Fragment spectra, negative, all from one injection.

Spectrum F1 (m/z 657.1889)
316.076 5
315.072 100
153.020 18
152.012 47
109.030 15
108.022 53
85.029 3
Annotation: Precursor ion composition C25H37O20-; no structure assigned. Energy setting: 27.5.
Peaks: 315.072: C13H15O9-; 153.020: C7H5O4-; 152.012: C7H4O4-•; 109.030: C6H5O2-; 108.022: C6H4O2-•

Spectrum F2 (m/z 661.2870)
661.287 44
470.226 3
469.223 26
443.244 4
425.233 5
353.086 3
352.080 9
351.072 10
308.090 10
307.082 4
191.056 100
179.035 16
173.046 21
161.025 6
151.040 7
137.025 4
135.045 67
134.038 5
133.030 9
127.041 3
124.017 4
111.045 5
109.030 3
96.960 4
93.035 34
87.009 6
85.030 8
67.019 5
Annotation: Composition C34H45O13-; not identified further. (p = 0.93). Energy setting: 27.5.
Peaks: 661.287: precursor; 469.223: C27H33O7-; 425.233: C26H33O5-; 351.072: C16H15O9-; 308.090: C15H16O7-•; 191.056: C7H11O6-; 179.035: C9H7O4-; 173.046: C7H9O5-; 161.025: C9H5O3-; 151.040: C8H7O3-; 135.045: C8H7O2-; 133.030: C8H5O2-; 111.045: C6H7O2-; 93.035: C6H5O-; 87.009: C3H3O3-; 85.030: C4H5O2-; 67.019: C4H3O-

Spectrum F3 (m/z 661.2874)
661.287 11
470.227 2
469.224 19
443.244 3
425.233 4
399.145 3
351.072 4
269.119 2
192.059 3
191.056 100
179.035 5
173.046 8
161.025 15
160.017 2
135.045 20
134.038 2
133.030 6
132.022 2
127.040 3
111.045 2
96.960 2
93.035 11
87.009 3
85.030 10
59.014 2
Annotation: C34H45O13-; most likely C34H46O13 as [M-H]-. No structure assigned. (p = 0.90). Energy setting: 27.5.
Peaks: 661.287: precursor; 469.224: C27H33O7-; 425.233: C26H33O5-; 351.072: C16H15O9-; 191.056: C7H11O6-; 179.035: C9H7O4-; 173.046: C7H9O5-; 161.025: C9H5O3-; 135.045: C8H7O2-; 133.030: C8H5O2-; 93.035: C6H5O-; 85.030: C4H5O2-

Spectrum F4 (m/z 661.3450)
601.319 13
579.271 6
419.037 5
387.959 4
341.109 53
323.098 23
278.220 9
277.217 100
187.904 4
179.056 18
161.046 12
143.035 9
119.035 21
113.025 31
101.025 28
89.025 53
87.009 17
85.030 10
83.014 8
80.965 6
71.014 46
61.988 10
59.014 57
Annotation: Composition C32H53O14-; not identified further. (p = 0.93). Energy setting: 27.5.
Peaks: 341.109: C12H21O11-; 277.217: C18H29O2-; 179.056: C6H11O6-; 161.046: C6H9O5-; 143.035: C6H7O4-; 119.035: C4H7O4-; 113.025: C5H5O3-; 101.025: C4H5O3-; 89.025: C3H5O3-; 87.009: C3H3O3-; 85.030: C4H5O2-; 83.014: C4H3O2-; 71.014: C3H3O2-; 59.014: C2H3O2-

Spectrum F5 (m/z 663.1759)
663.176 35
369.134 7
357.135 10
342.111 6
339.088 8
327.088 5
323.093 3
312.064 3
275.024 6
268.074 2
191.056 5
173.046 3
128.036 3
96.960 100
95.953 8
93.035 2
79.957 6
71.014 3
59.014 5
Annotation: C31H35O14S-; most likely C31H36O14S as [M-H]-. No structure assigned. (p = 0.99). Energy setting: 27.5.
Peaks: 663.176: precursor; 357.135: C20H21O6-; 339.088: C19H15O6-; 327.088: C18H15O6-; 275.024: C10H11O7S-; 191.056: C7H11O6-; 96.960: HO4S-; 59.014: C2H3O2-

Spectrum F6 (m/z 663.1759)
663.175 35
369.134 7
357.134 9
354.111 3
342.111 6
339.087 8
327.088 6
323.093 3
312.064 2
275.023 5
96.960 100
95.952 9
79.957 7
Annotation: C31H35O14S-; most likely C31H36O14S as [M-H]-. No structure assigned. (p = 0.99). Energy setting: 27.5.
Peaks: 663.175: precursor; 369.134: C21H21O6-; 357.134: C20H21O6-; 339.087: C19H15O6-; 327.088: C18H15O6-; 275.023: C10H11O7S-; 96.960: HO4S-

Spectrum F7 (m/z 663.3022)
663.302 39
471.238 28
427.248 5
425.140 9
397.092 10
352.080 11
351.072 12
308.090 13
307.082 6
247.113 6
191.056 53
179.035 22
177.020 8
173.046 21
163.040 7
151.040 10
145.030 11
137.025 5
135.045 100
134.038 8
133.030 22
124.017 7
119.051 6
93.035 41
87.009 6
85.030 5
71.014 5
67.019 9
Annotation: Composition C34H47O13-; not identified further. (p = 0.95). Energy setting: 27.5.
Peaks: 663.302: precursor; 352.080: C16H16O9-•; 351.072: C16H15O9-; 308.090: C15H16O7-•; 247.113: C18H15O-; 191.056: C7H11O6-; 179.035: C9H7O4-; 177.020: C9H5O4-; 173.046: C7H9O5-; 163.040: C9H7O3-; 151.040: C8H7O3-; 145.030: C9H5O2-; 137.025: C7H5O3-; 135.045: C8H7O2-; 133.030: C8H5O2-; 119.051: C8H7O-; 93.035: C6H5O-; 87.009: C3H3O3-; 85.030: C4H5O2-; 71.014: C3H3O2-; 67.019: C4H3O-

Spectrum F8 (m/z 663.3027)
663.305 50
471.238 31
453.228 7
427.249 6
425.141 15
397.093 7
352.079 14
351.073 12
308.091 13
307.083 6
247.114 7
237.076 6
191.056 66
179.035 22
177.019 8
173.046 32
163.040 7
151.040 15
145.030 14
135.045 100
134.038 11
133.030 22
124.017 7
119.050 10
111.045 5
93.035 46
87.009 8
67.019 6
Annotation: Composition C34H47O13-; not identified further. (p = 0.95). Energy setting: 27.5.
Peaks: 663.305: precursor; 351.073: C16H15O9-; 308.091: C15H16O7-•; 307.083: C15H15O7-; 247.114: C18H15O-; 191.056: C7H11O6-; 179.035: C9H7O4-; 177.019: C9H5O4-; 173.046: C7H9O5-; 163.040: C9H7O3-; 151.040: C8H7O3-; 145.030: C9H5O2-; 135.045: C8H7O2-; 134.038: C8H6O2-•; 133.030: C8H5O2-; 119.050: C8H7O-; 111.045: C6H7O2-; 93.035: C6H5O-; 87.009: C3H3O3-; 67.019: C4H3O-

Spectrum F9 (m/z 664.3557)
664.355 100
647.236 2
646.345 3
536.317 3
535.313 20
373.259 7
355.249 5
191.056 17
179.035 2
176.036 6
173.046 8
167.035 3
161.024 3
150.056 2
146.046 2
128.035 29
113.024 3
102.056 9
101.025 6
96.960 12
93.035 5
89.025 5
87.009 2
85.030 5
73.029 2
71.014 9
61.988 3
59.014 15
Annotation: C31H54NO14-; most likely C31H55NO14 as [M-H]-. No structure assigned. (p = 0.93). Energy setting: 27.5.
Peaks: 664.355: precursor; 646.345: C31H52NO13- loss of H2O; 535.313: C26H47O11-; 355.249: C20H35O5-; 191.056: C7H11O6-; 179.035: C9H7O4-; 176.036: C9H6NO3-; 173.046: C7H9O5-; 167.035: C8H7O4-; 161.024: C9H5O3-; 150.056: C8H8NO2-; 146.046: C5H8NO4-; 128.035: C5H6NO3-; 113.024: C5H5O3-; 102.056: C4H8NO2-; 101.025: C4H5O3-; 93.035: C6H5O-; 89.025: C3H5O3-; 87.009: C3H3O3-; 85.030: C4H5O2-; 73.029: C3H5O2-; 71.014: C3H3O2-; 59.014: C2H3O2-

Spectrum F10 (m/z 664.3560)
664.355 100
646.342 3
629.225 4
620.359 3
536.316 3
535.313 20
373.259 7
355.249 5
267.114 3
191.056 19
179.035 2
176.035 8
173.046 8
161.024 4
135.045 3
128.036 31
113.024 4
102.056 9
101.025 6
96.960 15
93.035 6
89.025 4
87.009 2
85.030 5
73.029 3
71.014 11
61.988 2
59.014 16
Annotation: C31H54NO14-; most likely C31H55NO14 as [M-H]-. No structure assigned. (p = 0.93). Energy setting: 27.5.
Peaks: 664.355: precursor; 535.313: C26H47O11-; 373.259: C20H37O6-; 355.249: C20H35O5-; 191.056: C7H11O6-; 179.035: C9H7O4-; 176.035: C9H6NO3-; 173.046: C7H9O5-; 161.024: C9H5O3-; 135.045: C8H7O2-; 128.036: C5H6NO3-; 113.024: C5H5O3-; 102.056: C4H8NO2-; 101.025: C4H5O3-; 93.035: C6H5O-; 89.025: C3H5O3-; 87.009: C3H3O3-; 85.030: C4H5O2-; 73.029: C3H5O2-; 71.014: C3H3O2-; 59.014: C2H3O2-

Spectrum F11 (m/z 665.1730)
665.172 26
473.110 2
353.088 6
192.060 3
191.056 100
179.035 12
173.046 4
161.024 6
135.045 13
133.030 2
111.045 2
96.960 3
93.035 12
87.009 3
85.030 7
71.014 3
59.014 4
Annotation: C30H33O17-; most likely C30H34O17 as [M-H]-. No structure assigned. (p = 0.81). Energy setting: 27.5.
Peaks: 665.172: precursor; 353.088: C16H17O9-; 191.056: C7H11O6-; 179.035: C9H7O4-; 161.024: C9H5O3-; 135.045: C8H7O2-; 93.035: C6H5O-; 85.030: C4H5O2-; 59.014: C2H3O2-

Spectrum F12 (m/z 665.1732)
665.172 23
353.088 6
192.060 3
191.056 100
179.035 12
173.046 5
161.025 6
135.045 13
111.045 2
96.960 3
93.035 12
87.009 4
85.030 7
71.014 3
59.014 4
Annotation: C30H33O17-; most likely C30H34O17 as [M-H]-. No structure assigned. (p = 0.81). Energy setting: 27.5.
Peaks: 665.172: precursor; 353.088: C16H17O9-; 191.056: C7H11O6-; 179.035: C9H7O4-; 173.046: C7H9O5-; 161.025: C9H5O3-; 135.045: C8H7O2-; 93.035: C6H5O-; 85.030: C4H5O2-; 59.014: C2H3O2-

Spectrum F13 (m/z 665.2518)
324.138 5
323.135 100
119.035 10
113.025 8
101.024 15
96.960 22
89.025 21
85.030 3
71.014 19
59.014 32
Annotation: C25H45O20- fits the precursor and fragments; [M+HCOO]- of C24H44O18. Structure not assigned. Energy setting: 27.5.
Peaks: 323.135: C13H23O9-; 119.035: C4H7O4-; 113.025: C5H5O3-; 101.024: C4H5O3-; 89.025: C3H5O3-; 71.014: C3H3O2-; 59.014: C2H3O2-

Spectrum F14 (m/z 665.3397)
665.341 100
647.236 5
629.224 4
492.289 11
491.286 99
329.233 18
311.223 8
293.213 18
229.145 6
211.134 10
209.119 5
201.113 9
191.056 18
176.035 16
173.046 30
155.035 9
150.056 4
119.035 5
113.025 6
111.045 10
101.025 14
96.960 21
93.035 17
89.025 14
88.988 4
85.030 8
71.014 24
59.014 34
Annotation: Composition C31H53O15-; not identified further. (p = 0.95). Energy setting: 27.5.
Peaks: 665.341: precursor; 491.286: C24H43O10-; 329.233: C18H33O5-; 311.223: C18H31O4-; 293.213: C18H29O3-; 229.145: C12H21O4-; 211.134: C12H19O3-; 209.119: C12H17O3-; 201.113: C10H17O4-; 191.056: C7H11O6-; 173.046: C7H9O5-; 155.035: C7H7O4-; 119.035: C4H7O4-; 113.025: C5H5O3-; 111.045: C6H7O2-; 101.025: C4H5O3-; 93.035: C6H5O-; 89.025: C3H5O3-; 88.988: C2HO4-; 85.030: C4H5O2-; 71.014: C3H3O2-; 59.014: C2H3O2-

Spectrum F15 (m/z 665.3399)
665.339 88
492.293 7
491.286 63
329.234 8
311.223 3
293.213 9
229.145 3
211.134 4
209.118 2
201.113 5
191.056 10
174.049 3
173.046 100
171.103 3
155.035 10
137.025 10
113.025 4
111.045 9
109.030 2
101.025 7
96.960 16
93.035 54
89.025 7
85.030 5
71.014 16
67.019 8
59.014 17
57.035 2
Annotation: Composition C31H53O15-; not identified further. (p = 0.95). Energy setting: 27.5.
Peaks: 665.339: precursor; 491.286: C24H43O10-; 329.234: C18H33O5-; 293.213: C18H29O3-; 201.113: C10H17O4-; 191.056: C7H11O6-; 173.046: C7H9O5-; 155.035: C7H7O4-; 137.025: C7H5O3-; 113.025: C5H5O3-; 111.045: C6H7O2-; 101.025: C4H5O3-; 93.035: C6H5O-; 89.025: C3H5O3-; 85.030: C4H5O2-; 71.014: C3H3O2-; 67.019: C4H3O-; 59.014: C2H3O2-

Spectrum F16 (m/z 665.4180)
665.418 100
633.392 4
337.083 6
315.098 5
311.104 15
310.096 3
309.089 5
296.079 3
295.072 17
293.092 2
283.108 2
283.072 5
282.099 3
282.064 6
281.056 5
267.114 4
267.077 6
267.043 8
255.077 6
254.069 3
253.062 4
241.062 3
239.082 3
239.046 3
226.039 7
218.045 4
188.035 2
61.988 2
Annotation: No annotation. Energy setting: 27.5.

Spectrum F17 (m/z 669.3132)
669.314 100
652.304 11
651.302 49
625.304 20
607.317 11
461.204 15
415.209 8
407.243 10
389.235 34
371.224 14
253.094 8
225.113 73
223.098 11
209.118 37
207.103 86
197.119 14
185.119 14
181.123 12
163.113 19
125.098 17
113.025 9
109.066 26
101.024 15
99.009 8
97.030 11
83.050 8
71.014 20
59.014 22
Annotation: Level 4: C33H50O14 | [M-H]-. Energy setting: 27.5.
Peaks: 669.314: precursor; 651.302: C33H47O13- loss of H2O; 461.204: C21H33O11-; 389.235: C23H33O5-; 371.224: C23H31O4-; 253.094: C9H17O8-; 225.113: C12H17O4-; 223.098: C12H15O4-; 209.118: C12H17O3-; 207.103: C12H15O3-; 197.119: C11H17O3-; 185.119: C10H17O3-; 181.123: C11H17O2-; 163.113: C11H15O-; 125.098: C8H13O-; 113.025: C5H5O3-; 109.066: C7H9O-; 101.024: C4H5O3-; 99.009: C4H3O3-; 97.030: C5H5O2-; 83.050: C5H7O-; 71.014: C3H3O2-; 59.014: C2H3O2-

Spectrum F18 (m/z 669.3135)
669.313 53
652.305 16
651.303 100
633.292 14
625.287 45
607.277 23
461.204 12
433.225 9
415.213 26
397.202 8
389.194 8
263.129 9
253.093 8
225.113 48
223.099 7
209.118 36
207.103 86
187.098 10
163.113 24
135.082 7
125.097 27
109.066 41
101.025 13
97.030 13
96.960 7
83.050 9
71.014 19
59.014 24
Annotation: Level 4: C33H50O14 | [M-H]-. Energy setting: 27.5.
Peaks: 669.313: precursor; 651.303: C33H47O13- loss of H2O; 633.292: C33H45O12- loss of 2 H2O; 625.287: C31H45O13- loss of C2H4O; 607.277: C31H43O12- loss of C2H6O2; 461.204: C21H33O11-; 433.225: C24H33O7-; 415.213: C24H31O6-; 263.129: C15H19O4-; 253.093: C9H17O8-; 225.113: C12H17O4-; 223.099: C12H15O4-; 209.118: C12H17O3-; 207.103: C12H15O3-; 187.098: C9H15O4-; 163.113: C11H15O-; 135.082: C9H11O-; 125.097: C8H13O-; 109.066: C7H9O-; 101.025: C4H5O3-; 97.030: C5H5O2-; 83.050: C5H7O-; 71.014: C3H3O2-; 59.014: C2H3O2-

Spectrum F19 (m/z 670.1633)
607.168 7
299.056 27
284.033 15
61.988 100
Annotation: Not annotated. Energy setting: 27.5.

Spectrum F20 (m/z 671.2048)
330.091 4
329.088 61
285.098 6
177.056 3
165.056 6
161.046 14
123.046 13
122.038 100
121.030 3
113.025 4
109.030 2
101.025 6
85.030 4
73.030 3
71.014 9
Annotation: The ion is best explained as C26H39O20-. Energy setting: 27.5.
Peaks: 329.088: C14H17O9-; 285.098: C13H17O7-; 165.056: C9H9O3-; 161.046: C6H9O5-; 123.046: C7H7O2-; 122.038: C7H6O2-•; 113.025: C5H5O3-; 101.025: C4H5O3-; 85.030: C4H5O2-; 71.014: C3H3O2-

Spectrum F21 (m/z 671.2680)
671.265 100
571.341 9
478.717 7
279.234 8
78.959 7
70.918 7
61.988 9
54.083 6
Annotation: Unknown. Energy setting: 27.5.

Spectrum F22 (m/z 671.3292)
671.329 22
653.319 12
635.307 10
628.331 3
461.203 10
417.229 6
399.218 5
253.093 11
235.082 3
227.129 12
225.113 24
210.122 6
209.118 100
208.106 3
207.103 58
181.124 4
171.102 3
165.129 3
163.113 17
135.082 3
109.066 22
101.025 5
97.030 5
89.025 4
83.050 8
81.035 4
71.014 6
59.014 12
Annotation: Best ion formula, uncertain: C33H51O14-. (p = 0.89). Energy setting: 27.5.
Peaks: 671.329: precursor; 653.319: C33H49O13- loss of H2O; 635.307: C33H47O12- loss of 2 H2O; 461.203: C21H33O11-; 417.229: C24H33O6-; 399.218: C24H31O5-; 253.093: C9H17O8-; 227.129: C12H19O4-; 225.113: C12H17O4-; 209.118: C12H17O3-; 207.103: C12H15O3-; 163.113: C11H15O-; 109.066: C7H9O-; 101.025: C4H5O3-; 97.030: C5H5O2-; 83.050: C5H7O-; 71.014: C3H3O2-; 59.014: C2H3O2-

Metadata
Study organism: Juncus setchuensis
Instrument: Q Exactive
Data set: Reference metabolome of Juncus setchuensis, several tissues, redundant spectra removed
